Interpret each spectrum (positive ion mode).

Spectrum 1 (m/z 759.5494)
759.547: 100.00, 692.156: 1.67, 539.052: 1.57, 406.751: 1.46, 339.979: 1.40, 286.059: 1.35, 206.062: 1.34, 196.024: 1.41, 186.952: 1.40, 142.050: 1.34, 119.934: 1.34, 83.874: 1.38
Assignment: Unknown. RT 11.9 min.

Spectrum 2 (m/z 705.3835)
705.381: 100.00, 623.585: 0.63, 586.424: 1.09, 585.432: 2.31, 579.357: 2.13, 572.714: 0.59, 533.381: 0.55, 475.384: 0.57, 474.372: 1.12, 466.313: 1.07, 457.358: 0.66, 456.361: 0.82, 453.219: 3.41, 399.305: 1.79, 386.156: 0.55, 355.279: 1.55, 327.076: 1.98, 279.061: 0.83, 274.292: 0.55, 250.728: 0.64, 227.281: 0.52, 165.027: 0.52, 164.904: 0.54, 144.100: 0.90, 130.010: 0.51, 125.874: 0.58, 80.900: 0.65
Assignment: Unknown. RT 12.1 min.

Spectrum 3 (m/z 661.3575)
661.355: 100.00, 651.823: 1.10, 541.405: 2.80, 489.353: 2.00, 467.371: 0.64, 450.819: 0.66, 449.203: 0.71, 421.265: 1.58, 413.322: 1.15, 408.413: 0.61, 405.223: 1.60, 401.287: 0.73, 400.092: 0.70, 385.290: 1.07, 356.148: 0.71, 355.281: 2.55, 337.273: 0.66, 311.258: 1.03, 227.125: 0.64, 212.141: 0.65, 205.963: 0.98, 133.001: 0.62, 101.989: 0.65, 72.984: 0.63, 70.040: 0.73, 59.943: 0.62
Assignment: No annotation. RT 12.1 min.

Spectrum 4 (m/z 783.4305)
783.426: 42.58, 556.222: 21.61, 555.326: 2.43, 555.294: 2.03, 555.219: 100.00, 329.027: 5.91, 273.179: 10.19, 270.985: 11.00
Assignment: Unassigned. RT 12.1 min.

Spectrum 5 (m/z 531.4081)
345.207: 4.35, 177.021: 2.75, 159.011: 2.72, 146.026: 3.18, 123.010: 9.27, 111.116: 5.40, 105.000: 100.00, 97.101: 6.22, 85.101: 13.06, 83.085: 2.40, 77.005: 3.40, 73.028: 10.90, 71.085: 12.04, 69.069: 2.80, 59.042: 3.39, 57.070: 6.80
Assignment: C30H58O5S, [M+H]+: CCCCCCCCCCCCOC(=O)CCSCCC(=O)OCCCCCCC(O)CCCCC or an isomer (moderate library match). Chain isomers are possible. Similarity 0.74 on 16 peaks. RT 12.3 min.
Fragment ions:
m/z 71.085 C5H11+
m/z 73.028 C3H5O2+
m/z 77.005 C2H5OS+
m/z 83.085 C6H11+
m/z 85.101 C6H13+
m/z 97.101 C7H13+
m/z 105.000 C3H5O2S+
m/z 111.116 C8H15+
m/z 123.010 C3H7O3S+
m/z 159.011 C6H7O3S+
m/z 177.021 C6H9O4S+

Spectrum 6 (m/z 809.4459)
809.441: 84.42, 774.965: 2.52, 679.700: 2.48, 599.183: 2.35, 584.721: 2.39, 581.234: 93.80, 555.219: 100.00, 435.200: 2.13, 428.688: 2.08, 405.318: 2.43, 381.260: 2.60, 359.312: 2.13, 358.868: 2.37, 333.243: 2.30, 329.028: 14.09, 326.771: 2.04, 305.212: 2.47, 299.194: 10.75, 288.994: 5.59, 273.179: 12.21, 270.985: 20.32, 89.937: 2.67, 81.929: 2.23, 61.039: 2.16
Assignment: Unassigned. RT 12.7 min.

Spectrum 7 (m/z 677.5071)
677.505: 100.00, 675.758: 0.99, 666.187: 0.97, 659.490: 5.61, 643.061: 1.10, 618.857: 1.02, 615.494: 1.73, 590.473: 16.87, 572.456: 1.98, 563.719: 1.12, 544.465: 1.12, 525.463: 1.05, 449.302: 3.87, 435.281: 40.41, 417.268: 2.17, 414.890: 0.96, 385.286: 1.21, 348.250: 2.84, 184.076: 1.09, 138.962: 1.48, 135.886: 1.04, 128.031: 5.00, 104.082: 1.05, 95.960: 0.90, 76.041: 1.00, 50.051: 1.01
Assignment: C37H70N2NaO7+; most likely C37H70N2O7 as [M+Na]+. No structure assigned. Likely class: Carboxylic acids and derivatives. Estimated probability 0.97. RT 12.8 min.
Ranked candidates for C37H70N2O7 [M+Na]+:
CC(C)CCCCCCCCCCCC(=O)OC(CCCCCCCCCCCC(C)C)CC(=O)NCC(=O)NC(CO)C(=O)O 0.45
NAGlySer 15:0/17:0, CCCCCCCCCCCCCCC(=O)OC(CCCCCCCC)CCCCCCCC(=O)NCC(=O)NC(CO)C(=O)O 0.11
CCCC(C)CCCCCCCCCC(CC(=O)NCC(=O)NC(CO)C(=O)O)OC(=O)CCCCCCCCCCCC(C)C 0.08
CCCCCCCCCCCCCC(=O)OC(CCCCCCCCC)CCCCCCCC(=O)NCC(=O)NC(CO)C(=O)O 0.04
none of these 0.32
Fragment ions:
m/z 128.031 C3H7NNaO3+
m/z 348.250 C19H35NNaO3+
m/z 435.281 C22H40N2NaO5+
m/z 590.473 C34H65NNaO5+
m/z 677.505 C37H70N2NaO7+ precursor

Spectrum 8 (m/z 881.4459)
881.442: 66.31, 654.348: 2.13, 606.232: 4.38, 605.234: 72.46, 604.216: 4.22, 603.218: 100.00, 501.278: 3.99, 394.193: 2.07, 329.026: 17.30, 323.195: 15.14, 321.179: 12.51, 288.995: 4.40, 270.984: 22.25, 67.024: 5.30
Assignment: Unknown. RT 13.0 min.

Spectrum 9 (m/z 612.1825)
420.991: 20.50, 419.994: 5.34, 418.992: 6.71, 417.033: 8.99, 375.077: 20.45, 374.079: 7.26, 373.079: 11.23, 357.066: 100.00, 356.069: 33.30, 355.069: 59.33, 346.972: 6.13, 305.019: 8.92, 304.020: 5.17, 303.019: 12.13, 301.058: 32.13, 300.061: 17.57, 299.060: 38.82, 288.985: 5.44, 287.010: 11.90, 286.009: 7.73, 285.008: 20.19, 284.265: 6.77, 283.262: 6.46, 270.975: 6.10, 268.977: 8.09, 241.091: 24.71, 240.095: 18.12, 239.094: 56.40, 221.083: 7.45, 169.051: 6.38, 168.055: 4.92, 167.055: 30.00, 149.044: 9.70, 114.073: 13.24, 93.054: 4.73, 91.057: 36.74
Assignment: No confident match or formula. RT 13.7 min.

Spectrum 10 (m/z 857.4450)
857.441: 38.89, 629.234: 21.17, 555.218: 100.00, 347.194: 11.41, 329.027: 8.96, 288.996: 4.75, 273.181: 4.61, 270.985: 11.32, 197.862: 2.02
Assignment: Unassigned. RT 13.8 min.

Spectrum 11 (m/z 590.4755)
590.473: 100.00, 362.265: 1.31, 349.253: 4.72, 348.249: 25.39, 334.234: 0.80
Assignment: C34H65NNaO5+; most likely C34H65NO5 as [M+Na]+. No structure assigned. Likely class: Carboxylic acids and derivatives. Estimated probability 0.99. RT 13.9 min.
Ranked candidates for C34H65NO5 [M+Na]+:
CC(C)CCCCCCCCCCCC(=O)OC(CCCCCCCCCCCC(C)C)CC(=O)NCC(=O)O 0.30
NAGly 15:0/17:0, CCCCCCCCCCCCCCC(=O)OC(CCCCCCCC)CCCCCCCC(=O)NCC(=O)O 0.19
CCCCCCCCCCCCCCC(CC(=O)NCC(=O)O)OC(=O)CCCCCCCCCCCC(C)C 0.06
none of these 0.45
Fragment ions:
m/z 348.249 C19H35NNaO3+
m/z 362.265 C20H37NNaO3+
m/z 590.473 C34H65NNaO5+ precursor

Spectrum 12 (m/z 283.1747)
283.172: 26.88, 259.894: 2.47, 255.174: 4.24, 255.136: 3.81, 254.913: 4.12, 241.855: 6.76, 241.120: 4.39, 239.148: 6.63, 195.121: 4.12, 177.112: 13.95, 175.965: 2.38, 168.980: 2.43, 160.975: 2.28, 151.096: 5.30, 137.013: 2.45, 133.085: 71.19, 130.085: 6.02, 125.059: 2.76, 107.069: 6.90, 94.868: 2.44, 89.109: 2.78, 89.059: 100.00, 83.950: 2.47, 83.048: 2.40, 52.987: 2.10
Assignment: Hexaethylene glycol, C12H26O7, [M+H]+, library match (level 2). SMILES OCCOCCOCCOCCOCCOCCO No standard was run, so an isomer is possible. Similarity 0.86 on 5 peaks. RT 14.2 min.
Fragment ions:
m/z 89.059 C4H9O2+
m/z 133.085 C6H13O3+
m/z 151.096 C6H15O4+
m/z 177.112 C8H17O4+
m/z 195.121 C8H19O5+
m/z 239.148 C10H23O6+
m/z 283.172 C12H27O7+ precursor

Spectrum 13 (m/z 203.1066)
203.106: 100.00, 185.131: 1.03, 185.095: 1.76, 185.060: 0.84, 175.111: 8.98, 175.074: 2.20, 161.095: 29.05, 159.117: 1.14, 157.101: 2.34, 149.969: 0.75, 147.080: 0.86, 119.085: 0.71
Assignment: Ion formula C13H15O2+; adduct and structure open. Estimated probability 1.00. RT 14.5 min.
Fragment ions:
m/z 157.101 C12H13+
m/z 161.095 C11H13O+
m/z 175.074 C11H11O2+
m/z 175.111 C12H15O+
m/z 185.095 C13H13O+
m/z 203.106 C13H15O2+ precursor

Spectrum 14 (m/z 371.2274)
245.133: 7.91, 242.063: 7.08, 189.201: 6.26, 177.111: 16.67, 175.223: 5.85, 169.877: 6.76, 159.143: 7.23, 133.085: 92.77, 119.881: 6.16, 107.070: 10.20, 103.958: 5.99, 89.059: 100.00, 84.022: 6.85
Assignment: [M+H]+ of C16H34O9: Octaethylene glycol, OCCOCCOCCOCCOCCOCCOCCOCCO, or an isomer much like it. Estimated probability 0.91. RT 14.9 min.
Ranked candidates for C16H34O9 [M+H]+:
Octaethylene glycol, OCCOCCOCCOCCOCCOCCOCCOCCO 0.45
none of these 0.55
Fragment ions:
m/z 89.059 C4H9O2+
m/z 107.070 C4H11O3+
m/z 133.085 C6H13O3+
m/z 177.111 C8H17O4+

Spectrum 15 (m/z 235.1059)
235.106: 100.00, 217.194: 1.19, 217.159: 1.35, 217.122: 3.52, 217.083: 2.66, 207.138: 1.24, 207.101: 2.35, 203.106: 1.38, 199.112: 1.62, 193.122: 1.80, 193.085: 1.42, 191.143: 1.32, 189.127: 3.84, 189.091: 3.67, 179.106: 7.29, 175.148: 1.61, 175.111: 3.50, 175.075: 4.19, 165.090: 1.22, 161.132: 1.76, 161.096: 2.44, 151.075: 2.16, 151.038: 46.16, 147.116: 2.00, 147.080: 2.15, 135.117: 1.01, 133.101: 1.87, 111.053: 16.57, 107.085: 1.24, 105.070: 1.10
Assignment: Unknown. RT 15.0 min.

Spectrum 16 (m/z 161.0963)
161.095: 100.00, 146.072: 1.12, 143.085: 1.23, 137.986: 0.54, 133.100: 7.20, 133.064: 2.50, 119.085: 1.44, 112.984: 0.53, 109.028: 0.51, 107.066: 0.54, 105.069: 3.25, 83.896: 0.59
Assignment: Ion formula C11H13O+; adduct and structure open. Estimated probability 1.00. RT 15.3 min.
Fragment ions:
m/z 105.069 C8H9+
m/z 119.085 C9H11+
m/z 133.064 C9H9O+
m/z 133.100 C10H13+
m/z 143.085 C11H11+
m/z 146.072 C10H10O+•
m/z 161.095 C11H13O+ precursor

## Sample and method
Source given for the study: environmental samples
Mass spectrometer: LTQ Orbitrap Elite
Material: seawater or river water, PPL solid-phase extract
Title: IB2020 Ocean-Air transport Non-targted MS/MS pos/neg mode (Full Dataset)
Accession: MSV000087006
